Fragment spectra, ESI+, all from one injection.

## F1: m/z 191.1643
(75.0443, 7%)[C3H7O2+]  (99.0806, 8%)[C6H11O+]  (115.1120, 13%)[C7H15O+]
(117.0911, 100%)[C6H13O2+]  (131.0856, 19%)  (133.1011, 7%)
(145.1013, 15%)  (149.0963, 6%)  (163.1122, 6%)
(173.0966, 10%)
-> Ion C10H23O3+, likely [M+H]+ of C10H22O3; structure open. Confidence 0.94. Retention time: 413 s.

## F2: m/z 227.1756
(83.0856, 4%)[C6H11+]  (100.1121, 100%)[C6H14N+]  (149.0961, 3%)
(209.1649, 31%)[C12H21N2O+]  (227.1755, 49%)[C12H23N2O2+ precursor]
-> Composition C12H23N2O2+; not identified further. Confidence 1.00. Retention time: 417 s.

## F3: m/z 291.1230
(121.0285, 100%)[C7H5O2+]  (123.0441, 19%)[C7H7O2+]  (135.0805, 22%)[C9H11O+]
(171.0805, 9%)[C12H11O+]  (189.0910, 10%)[C12H13O2+]  (213.0911, 16%)[C14H13O2+]
(217.0861, 24%)[C13H13O3+]  (231.1017, 19%)[C14H15O3+]  (245.1174, 23%)[C15H17O3+]
(259.0966, 17%)[C15H15O4+]
-> Composition C16H19O5+; not identified further. Confidence 0.99. Retention time: 415 s.

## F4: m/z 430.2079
(275.1280, 53%)  (285.1124, 54%)[C17H17O4+]  (303.1230, 67%)[C17H19O5+]
(317.1385, 76%)[C18H21O5+]  (321.1337, 55%)[C17H21O6+]  (335.1490, 82%)[C18H23O6+]
(349.1648, 60%)[C19H25O6+]  (363.1438, 91%)[C19H23O7+]  (381.1548, 88%)[C19H25O8+]
(395.1701, 100%)[C20H27O8+]
-> Ion C20H32NO9+, likely [M+NH4]+ of C20H28O9; structure open. Confidence 0.97. Retention time: 413 s.

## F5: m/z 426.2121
(110.0601, 47%)  (180.1383, 71%)[C11H18NO+]  (198.1490, 82%)[C11H20NO2+]
(331.1543, 51%)[C19H23O5+]  (345.1700, 47%)[C20H25O5+]  (373.1645, 47%)[C21H25O6+]
(377.1601, 52%)[C20H25O7+]  (391.1754, 100%)[C21H27O7+]  (394.3071, 48%)
(409.1861, 56%)[C21H29O8+]
-> Composition C21H32NO8+; not identified further. Confidence 1.00. Retention time: 418 s.

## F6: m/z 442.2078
(117.0911, 49%)[C6H13O2+]  (170.1540, 50%)[C10H20NO+]  (196.1333, 67%)[C11H18NO2+]
(198.1490, 100%)[C11H20NO2+]  (347.1491, 45%)[C19H23O6+]  (375.1439, 46%)[C20H23O7+]
(393.1531, 40%)  (407.1696, 56%)[C21H27O8+]  (410.2282, 52%)
(410.3017, 52%)
-> Composition C21H32NO9+; not identified further. Confidence 0.98. Retention time: 421 s.

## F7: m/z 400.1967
(259.1333, 49%)[C16H19O3+]  (287.1281, 54%)[C17H19O4+]  (305.1387, 75%)[C17H21O5+]
(319.1544, 53%)[C18H23O5+]  (333.1334, 69%)[C18H21O6+]  (337.1649, 55%)[C18H25O6+]
(347.1489, 47%)[C19H23O6+]  (351.1443, 84%)[C18H23O7+]  (365.1594, 100%)[C19H25O7+]
(383.1701, 55%)[C19H27O8+]
-> Ion C19H30NO8+, likely [M+NH4]+ of C19H26O8; structure open. Confidence 0.97. Retention time: 415 s.

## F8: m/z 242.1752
(96.0808, 9%)[C6H10N+]  (98.0965, 4%)  (111.0441, 3%)
(114.0915, 11%)[C6H12NO+]  (126.0914, 10%)[C7H12NO+]  (181.1224, 6%)[C11H17O2+]
(182.1540, 4%)  (192.1384, 52%)[C12H18NO+]  (210.1490, 100%)[C12H20NO2+]
(242.1745, 24%)[C13H24NO3+ precursor]
-> Ion C13H24NO3+, likely [M+H]+ of C13H23NO3; structure open. Confidence 0.80. Retention time: 420 s.

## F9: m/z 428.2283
(100.1121, 64%)  (210.1492, 84%)[C12H20NO2+]  (315.1594, 67%)[C19H23O4+]
(333.1331, 63%)[C18H21O6+]  (347.1860, 59%)[C20H27O5+]  (361.1653, 69%)[C20H25O6+]
(375.1805, 72%)[C21H27O6+]  (379.1386, 67%)  (393.1529, 77%)
(393.1921, 100%)[C21H29O7+]
-> Composition C21H34NO8+; not identified further. Confidence 0.99. Retention time: 418 s.

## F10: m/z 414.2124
(273.1487, 39%)[C17H21O3+]  (301.1439, 65%)[C18H21O4+]  (319.1544, 60%)[C18H23O5+]
(329.1385, 38%)[C19H21O5+]  (333.1700, 52%)[C19H25O5+]  (347.1494, 60%)[C19H23O6+]
(361.1648, 54%)[C20H25O6+]  (365.1601, 54%)[C19H25O7+]  (379.1754, 100%)[C20H27O7+]
(397.1865, 49%)[C20H29O8+]
-> Composition C20H32NO8+; not identified further. Confidence 1.00. Retention time: 416 s.

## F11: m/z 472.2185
(243.1383, 57%)[C16H19O2+]  (299.1282, 57%)  (317.1388, 52%)
(345.1336, 54%)[C19H21O6+]  (359.1491, 67%)[C20H23O6+]  (377.1601, 72%)[C20H25O7+]
(391.1771, 55%)  (405.1525, 100%)  (423.1657, 68%)[C21H27O9+]
(437.1799, 100%)[C22H29O9+]
-> Composition C22H34NO10+; not identified further. Confidence 1.00. Retention time: 412 s.

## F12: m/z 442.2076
(315.1232, 54%)[C18H19O5+]  (329.1388, 68%)[C19H21O5+]  (347.1496, 83%)[C19H23O6+]
(361.1652, 55%)[C20H25O6+]  (375.1443, 77%)[C20H23O7+]  (379.1755, 57%)[C20H27O7+]
(389.1591, 65%)[C21H25O7+]  (393.1535, 82%)[C20H25O8+]  (407.1705, 100%)[C21H27O8+]
(425.1812, 58%)[C21H29O9+]
-> Ion C21H32NO9+, likely [M+NH4]+ of C21H28O9; structure open. Confidence 0.97. Retention time: 414 s.

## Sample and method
Source given for the study: environmental samples
Instrument: Q Exactive
Study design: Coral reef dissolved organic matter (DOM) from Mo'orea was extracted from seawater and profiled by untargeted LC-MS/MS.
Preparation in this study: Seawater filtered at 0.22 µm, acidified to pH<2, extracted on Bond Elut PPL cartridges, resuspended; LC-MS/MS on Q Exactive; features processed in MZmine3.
Material: seawater DOM (PPL extract)
Setting: coral reef, Mo'orea
Method: Q Exactive LC-MS/MS, PPL extract
Title: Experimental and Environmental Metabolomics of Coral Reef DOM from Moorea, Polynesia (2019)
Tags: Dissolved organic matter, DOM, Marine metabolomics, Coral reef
